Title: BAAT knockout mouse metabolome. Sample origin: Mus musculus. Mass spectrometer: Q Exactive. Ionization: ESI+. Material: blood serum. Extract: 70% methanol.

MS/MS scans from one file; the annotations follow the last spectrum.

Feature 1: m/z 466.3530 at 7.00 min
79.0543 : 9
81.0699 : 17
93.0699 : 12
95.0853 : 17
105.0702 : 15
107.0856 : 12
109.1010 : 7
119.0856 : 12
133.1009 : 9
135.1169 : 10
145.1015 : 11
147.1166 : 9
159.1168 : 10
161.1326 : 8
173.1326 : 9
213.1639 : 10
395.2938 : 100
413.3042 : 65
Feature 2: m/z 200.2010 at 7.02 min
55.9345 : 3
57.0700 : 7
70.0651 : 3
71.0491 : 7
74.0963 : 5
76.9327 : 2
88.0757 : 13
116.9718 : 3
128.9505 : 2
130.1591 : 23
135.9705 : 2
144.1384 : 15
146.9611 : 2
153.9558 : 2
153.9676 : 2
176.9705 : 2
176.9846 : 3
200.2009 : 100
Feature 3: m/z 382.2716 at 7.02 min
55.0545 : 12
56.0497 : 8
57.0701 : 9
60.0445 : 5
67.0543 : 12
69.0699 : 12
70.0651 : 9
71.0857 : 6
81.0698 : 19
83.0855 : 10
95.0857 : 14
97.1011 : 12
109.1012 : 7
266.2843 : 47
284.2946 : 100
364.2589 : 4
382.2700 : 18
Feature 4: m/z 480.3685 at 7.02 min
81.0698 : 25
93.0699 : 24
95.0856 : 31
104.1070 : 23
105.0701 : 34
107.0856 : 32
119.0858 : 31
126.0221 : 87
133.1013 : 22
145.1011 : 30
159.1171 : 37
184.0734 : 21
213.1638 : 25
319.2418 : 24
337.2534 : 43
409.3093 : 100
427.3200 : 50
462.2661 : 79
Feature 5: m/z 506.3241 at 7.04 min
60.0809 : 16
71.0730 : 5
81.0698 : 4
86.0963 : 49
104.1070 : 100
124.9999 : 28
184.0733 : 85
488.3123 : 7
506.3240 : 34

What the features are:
1 (466.3530): Composition C27H48NO5+; not identified further. Likely class: Steroids and steroid derivatives.
Fragment ions: 79.0543 = C6H7+; 81.0699 = C6H9+; 93.0699 = C7H9+; 95.0853 = C7H11+; 105.0702 = C8H9+; 107.0856 = C8H11+; 109.1010 = C8H13+; 119.0856 = C9H11+; 133.1009 = C10H13+; 135.1169 = C10H15+; 145.1015 = C11H13+; 147.1166 = C11H15+; 159.1168 = C12H15+; 161.1326 = C12H17+; 173.1326 = C13H17+; 213.1639 = C16H21+; 395.2938 = C27H39O2+ loss of H9NO3; 413.3042 = C27H41O3+ loss of 2 H2O + NH3
2 (200.2010): Ion C12H26NO+, likely [M+H]+ of C12H25NO; structure open.
Candidates for C12H25NO [M+H]+, with the chance of each: N,N-dibutylbutanamide, CCCCN(CCCC)C(=O)CCC: 0.48; something else: 0.52
Fragment ions: 57.0700 = C4H9+; 70.0651 = C4H8N+; 71.0491 = C4H7O+; 74.0963 = C4H12N+; 88.0757 = C4H10NO+; 130.1591 = C8H20N+ loss of C4H6O; 144.1384 = C8H18NO+ loss of C4H8; 200.2009 = C12H26NO+ (precursor)
3 (382.2716): C18H40NO5P, [M+H]+: SPBP 18:0;O2 or an isomer (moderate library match). Belongs to sphingoid base phosphate.
Fragment ions: 60.0445 = C2H6NO+; 81.0698 = C6H9+; 95.0857 = C7H11+; 284.2946 = C18H38NO+ loss of H3PO4; 382.2700 = C18H41NO5P+ (precursor)
4 (480.3685): Composition C28H50NO5+; not identified further. Likely class: Steroids and steroid derivatives.
Fragment ions: 81.0698 = C6H9+; 93.0699 = C7H9+; 95.0856 = C7H11+; 105.0701 = C8H9+; 107.0856 = C8H11+; 119.0858 = C9H11+; 133.1013 = C10H13+; 145.1011 = C11H13+; 159.1171 = C12H15+; 184.0734 = C9H12O4+•; 213.1638 = C16H21+; 409.3093 = C28H41O2+ loss of H9NO3; 427.3200 = C28H43O3+ loss of 2 H2O + NH3
5 (506.3241): lysophosphatidylcholine; LPC 17:2; C25H48NO7P; [M+H]+.
Fragment ions: 60.0809 = C3H10N+; 81.0698 = C6H9+; 86.0963 = C5H12N+; 104.1070 = C5H14NO+; 124.9999 = C2H6O4P+; 184.0733 = C5H15NO4P+; 488.3123 = C25H47NO6P+ loss of H2O; 506.3240 = C25H49NO7P+ (precursor)
